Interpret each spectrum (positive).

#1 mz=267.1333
56.0499 = 92 (C3H6N+); 70.0654 = 35 (C4H8N+); 72.0811 = 203 (C4H10N+); 74.0603 = 999 (C3H8NO+); 84.0444 = 43 (C4H6NO+); 86.0965 = 76 (C5H12N+); 87.1000 = 21; 110.0713 = 24; 118.0311 = 22; 120.0807 = 593 (C8H10N+); 136.0756 = 65 (C8H10NO+); 137.0597 = 214 (C8H9O2+); 147.0585 = 158; 166.0862 = 519 (C9H12NO2+); 179.0706 = 103 (C10H11O3+ (C3H8N2O lost)); 221.1284 = 115 (C12H17N2O2+ (CH2O2 lost)); 249.1247 = 28; 250.1440 = 352; 267.1367 = 164 (precursor)
Interpretation: [M+H]+ of C13H18N2O4. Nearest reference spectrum H-Thr-Phe-OH, O=C(NC(Cc1ccccc1)C(=O)O)C(N)C(C)O; the fit is partial, so an isomer is as likely. Class: Organic acids and derivatives / Carboxylic acids and derivatives. RT = 0.7 min

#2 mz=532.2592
67.0109 = 43; 70.0654 = 184 (C4H8N+); 72.0811 = 398 (C4H10N+); 74.0601 = 50 (C3H8NO+); 84.0442 = 154 (C4H6NO+); 84.0808 = 201 (C5H10N+); 86.0965 = 999 (C5H12N+); 100.8958 = 48; 101.0708 = 83 (C4H9N2O+); 102.0549 = 229 (C4H8NO2+); 110.0710 = 50 (C5H8N3+); 129.0765 = 46 (C4H9N4O+); 129.1022 = 205; 147.0760 = 48 (C5H11N2O3+); 147.1127 = 103 (C6H15N2O2+); 148.0605 = 307 (C5H10NO4+); 155.0815 = 76 (C7H11N2O2+); 157.1332 = 360 (C8H17N2O+); 159.0773 = 60 (C6H11N2O3+); 173.0921 = 546 (C7H13N2O3+); 185.1281 = 207 (C9H17N2O2+); 187.1445 = 53 (C9H19N2O2+); 201.0867 = 946 (C8H13N2O4+); 215.1389 = 100 (C10H19N2O3+); 244.1657 = 69 (C11H22N3O3+); 261.1452 = 106 (C11H21N2O5+); 272.1240 = 589 (C11H18N3O5+); 425.5224 = 48
Interpretation: C22H38N5O10+; most likely C22H37N5O10 as [M+H]+. No structure assigned. Confidence 0.93. RT = 0.8 min

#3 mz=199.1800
69.0701 = 37; 70.0653 = 26; 72.0811 = 222 (C4H10N+); 74.0966 = 450 (C4H12N+); 84.0448 = 31; 86.0964 = 999 (C5H12N+); 87.0999 = 24; 100.0756 = 138 (C5H10NO+ (C6H13N lost)); 116.9767 = 20; 171.1496 = 27; 199.1804 = 175 (precursor)
Interpretation: Ion formula C11H23N2O+; adduct and structure open. Confidence 0.94. RT = 0.8 min

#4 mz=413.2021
54.0485 = 36; 60.0446 = 49 (C2H6NO+); 70.0654 = 345 (C4H8N+); 72.0810 = 186 (C4H10N+); 84.0446 = 87 (C4H6NO+); 84.0809 = 239 (C5H10N+); 86.0965 = 320 (C5H12N+); 101.0707 = 74 (C4H9N2O+); 110.0713 = 299 (C5H8N3+); 129.1024 = 72; 181.1083 = 67 (C8H13N4O+); 212.0643 = 56 (C6H11N3NaO4+); 256.0894 = 619 (C8H15N3NaO5+); 300.1157 = 666 (C10H19N3NaO6+); 333.9925 = 53; 369.1753 = 210; 413.2005 = 999 (precursor)
Interpretation: C16H30N4NaO7+; most likely C16H30N4O7 as [M+Na]+. No structure assigned. Confidence 0.91. RT = 0.8 min

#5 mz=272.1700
60.0557 = 94; 70.0654 = 708 (C4H8N+); 72.0810 = 301 (C4H10N+); 84.0444 = 65 (C4H6NO+); 84.0808 = 135 (C5H10N+); 86.0965 = 357; 102.0549 = 31; 110.0709 = 38 (C5H8N3+); 112.0862 = 98 (C5H10N3+); 115.0867 = 63 (C5H11N2O+); 116.0706 = 172 (C5H10NO2+); 130.0863 = 56 (C6H12NO2+); 130.0974 = 32; 140.0818 = 121 (C6H10N3O+); 156.0756 = 38; 157.1095 = 34; 158.0926 = 133 (C6H12N3O2+); 159.0271 = 32; 175.1190 = 956 (C6H15N4O2+ (C5H7NO lost)); 195.1128 = 35 (C10H15N2O2+ (CH7N3O lost)); 196.0957 = 28; 212.1743 = 47; 255.1442 = 133 (C11H19N4O3+ (NH3 lost)); 272.1717 = 999 (precursor)
Interpretation: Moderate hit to Prolylarginine, N=C(N)NCCCC(NC(=O)C1CCCN1)C(=O)O; C11H21N5O3 as [M+H]+. The formula is firmer than the structure. RT = 0.8 min

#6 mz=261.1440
84.0445 = 373 (C4H6NO+); 84.0808 = 49; 86.0602 = 28 (C4H8NO+); 86.0965 = 999 (C5H12N+); 87.0997 = 23; 129.1020 = 36; 130.0498 = 136 (C5H8NO3+); 130.0861 = 34; 132.1018 = 575 (C6H14NO2+); 142.0499 = 33 (C6H8NO3+); 147.1126 = 35; 169.0856 = 24 (C9H13O3+ (C2H8N2O2 lost)); 170.1172 = 23 (C9H16NO2+ (C2H5NO3 lost)); 198.1124 = 148 (C10H16NO3+ (CH5NO2 lost)); 244.1176 = 118 (C11H18NO5+ (NH3 lost)); 261.1448 = 97 (precursor)
Interpretation: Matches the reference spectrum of gamma-Glutamylleucine. Formula C11H20N2O5, ion [M+H]+, structure CC(C)CC(NC(=O)CCC(N)C(=O)O)C(=O)O. Stereochemistry is not determined. RT = 0.9 min

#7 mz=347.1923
60.0447 = 91 (C2H6NO+); 68.9568 = 40; 70.0654 = 96 (C4H8N+); 72.0809 = 278 (C4H10N+); 74.0603 = 95 (C3H8NO+); 84.0444 = 193 (C4H6NO+); 84.0808 = 792 (C5H10N+); 86.0965 = 608 (C5H12N+); 102.0549 = 412 (C4H8NO2+); 102.0913 = 107 (C5H12NO+); 110.0715 = 73 (C5H8N3+); 120.0808 = 64 (C8H10N+); 123.1158 = 57; 129.0660 = 93 (C5H9N2O2+); 129.1022 = 673; 130.0861 = 716 (C6H12NO2+); 132.1016 = 94 (C6H14NO2+); 136.0622 = 42; 136.0758 = 73 (C8H10NO+); 147.1127 = 999 (C6H15N2O2+); 155.0816 = 221 (C7H11N2O2+); 171.0766 = 196 (C7H11N2O3+); 173.0922 = 520 (C7H13N2O3+); 173.1283 = 77 (C8H17N2O2+); 189.0871 = 170 (C7H13N2O4+); 199.0694 = 208; 201.0869 = 179 (C8H13N2O4+); 216.0984 = 59 (C8H14N3O4+); 217.0815 = 171 (C8H13N2O5+); 258.1449 = 95 (C11H20N3O4+ (C3H7NO2 lost)); 276.1546 = 61 (C11H22N3O5+ (C3H5NO lost)); 311.2435 = 54; 347.1922 = 371 (precursor)
Interpretation: C14H27N4O6+; most likely C14H26N4O6 as [M+H]+. No structure assigned. Class: Polypeptides. Confidence 0.97. RT = 0.9 min.
Candidates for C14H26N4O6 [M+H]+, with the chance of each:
- alanylglutamyllysine, CC(N)C(=O)NC(CCC(=O)O)C(=O)NC(CCCCN)C(=O)O, p=25%
- glutamylalanyllysine, CC(NC(=O)C(N)CCC(=O)O)C(=O)NC(CCCCN)C(=O)O, p=4%
- none of these, p=71%

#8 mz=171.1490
55.0546 = 106 (C4H7+); 71.0493 = 20; 72.0447 = 619 (C3H6NO+ (C6H13N lost)); 72.0811 = 761 (C4H10N+ (C5H9NO lost)); 83.0856 = 177 (C6H11+ (C3H8N2O lost)); 86.0964 = 350 (C5H12N+ (C4H7NO lost)); 89.0710 = 862 (C3H9N2O+ (C6H10 lost)); 93.0572 = 18; 107.9503 = 23; 130.9664 = 67; 142.0652 = 31; 143.1181 = 150 (C7H15N2O+ (C2H4 lost)); 148.9774 = 111; 149.0390 = 64; 167.0498 = 133; 171.1491 = 999 (precursor)
Interpretation: C9H19N2O+; most likely C9H18N2O as [M+H]+. No structure assigned. Confidence 0.98. RT = 0.9 min.
Candidates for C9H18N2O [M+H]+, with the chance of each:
- 3-Cyclohexyl-1,1-dimethylurea, CN(C)C(=O)NC1CCCCC1, p=17%
- none of these, p=83%

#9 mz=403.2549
70.0654 = 80 (C4H8N+); 72.0810 = 534 (C4H10N+); 74.0603 = 276 (C3H8NO+); 84.0444 = 58 (C4H6NO+); 84.0808 = 89 (C5H10N+); 86.0965 = 999 (C5H12N+); 87.0997 = 25; 90.0553 = 21; 102.0549 = 30; 110.0713 = 80 (C5H8N3+); 129.1023 = 59; 130.0867 = 32; 132.1019 = 56 (C6H14NO2+); 147.1128 = 32; 157.1333 = 60 (C8H17N2O+); 159.0769 = 28; 173.0922 = 111 (C7H13N2O3+); 175.1191 = 76 (C6H15N4O2+); 185.1648 = 478 (C10H21N2O+); 186.1676 = 24; 191.1026 = 445 (C7H15N2O4+); 199.1805 = 82 (C11H23N2O+); 201.0870 = 77 (C8H13N2O4+); 213.1596 = 184 (C11H21N2O2+); 215.1387 = 22; 227.1746 = 24; 256.0908 = 61; 286.1752 = 25; 314.2057 = 23
Interpretation: C18H35N4O6+; most likely C18H34N4O6 as [M+H]+. No structure assigned. Class: Polypeptides. Confidence 0.99. RT = 0.9 min

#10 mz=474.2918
70.0654 = 121 (C4H8N+); 72.0810 = 307 (C4H10N+); 74.0602 = 449 (C3H8NO+); 84.0444 = 31; 84.0808 = 280 (C5H10N+); 86.0965 = 999 (C5H12N+); 101.0709 = 22; 110.0712 = 31; 129.1021 = 299; 130.0499 = 21; 130.0862 = 259 (C6H12NO2+); 143.1181 = 38; 147.0764 = 26; 147.1130 = 346 (C6H15N2O2+); 155.0820 = 27; 169.0970 = 28; 178.0714 = 27; 187.1081 = 33; 187.1441 = 161 (C9H19N2O2+); 197.0919 = 89 (C9H13N2O3+); 201.1240 = 27; 214.1186 = 24; 215.1031 = 193 (C9H15N2O4+); 215.1389 = 59 (C10H19N2O3+); 260.1979 = 128; 282.1811 = 103 (C14H24N3O3+); 310.1748 = 30; 422.4007 = 20; 474.2879 = 325 (precursor)
Interpretation: C21H40N5O7+; most likely C21H39N5O7 as [M+H]+. No structure assigned. Confidence 0.97. RT = 1.0 min

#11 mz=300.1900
70.0654 = 999 (C4H8N+); 72.0810 = 399 (C4H10N+); 84.0444 = 104 (C4H6NO+); 84.0809 = 350 (C5H10N+); 86.0964 = 944 (C5H12N+); 102.0552 = 47; 110.0713 = 264; 116.0705 = 51 (C5H10NO2+); 129.1023 = 94; 130.0865 = 75; 141.1022 = 369 (C7H13N2O+); 157.0756 = 74; 169.0975 = 218 (C8H13N2O2+); 183.1484 = 46 (C10H19N2O+); 187.1076 = 79 (C8H15N2O3+); 201.1235 = 62; 229.1545 = 548 (C11H21N2O3+ (C3H5NO lost)); 300.1912 = 51 (precursor)
Interpretation: Level 3: related to the [M+H]+ ion of diprotin A, CCC(C)C(N)C(=O)N1CCCC1C(=O)NC(C(=O)O)C(C)CC, with -C3H6 (-42.0470 Da). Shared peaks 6, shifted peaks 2. So [M+H]+ of C14H25N3O4. The scaffold is a hypothesis. RT = 1.0 min

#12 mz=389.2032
60.0447 = 104 (C2H6NO+); 70.0655 = 233 (C4H8N+); 72.0812 = 263 (C4H10N+); 84.0445 = 280 (C4H6NO+); 84.0808 = 361 (C5H10N+); 86.0965 = 999 (C5H12N+); 101.0708 = 96 (C4H9N2O+); 102.0550 = 157 (C4H8NO2+); 104.0526 = 38; 110.0715 = 171 (C5H8N3+); 120.0808 = 46 (C8H10N+); 129.0656 = 143 (C5H9N2O2+); 129.1023 = 251; 130.0498 = 56 (C5H8NO3+); 130.0864 = 215 (C6H12NO2+); 132.1020 = 226 (C6H14NO2+); 136.0755 = 31; 141.0659 = 98 (C6H9N2O2+); 143.1178 = 116 (C7H15N2O+); 147.1126 = 291 (C6H15N2O2+); 157.1335 = 30; 159.0764 = 109 (C6H11N2O3+); 171.1128 = 34; 173.0916 = 32; 173.1287 = 40; 187.0715 = 120 (C7H11N2O4+); 189.1239 = 30; 195.0770 = 35; 197.1288 = 135 (C10H17N2O2+); 203.1394 = 57 (C9H19N2O3+); 212.1034 = 32; 213.0874 = 36; 215.1390 = 154 (C10H19N2O3+); 242.1851 = 29; 258.1101 = 31; 371.2298 = 52
Interpretation: C16H29N4O7+; most likely C16H28N4O7 as [M+H]+. No structure assigned. Confidence 0.94. RT = 1.1 min

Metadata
Source: Mus musculus
Mass spectrometer: Q Exactive
Study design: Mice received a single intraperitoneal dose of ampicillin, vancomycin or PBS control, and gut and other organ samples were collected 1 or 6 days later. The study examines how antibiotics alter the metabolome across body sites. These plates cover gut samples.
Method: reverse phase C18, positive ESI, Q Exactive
Extract: methanol-water (1:1)
Material: caecum
Study: ABX 3D Mouse Plates 1-16
Keywords: 3DMouse
Repository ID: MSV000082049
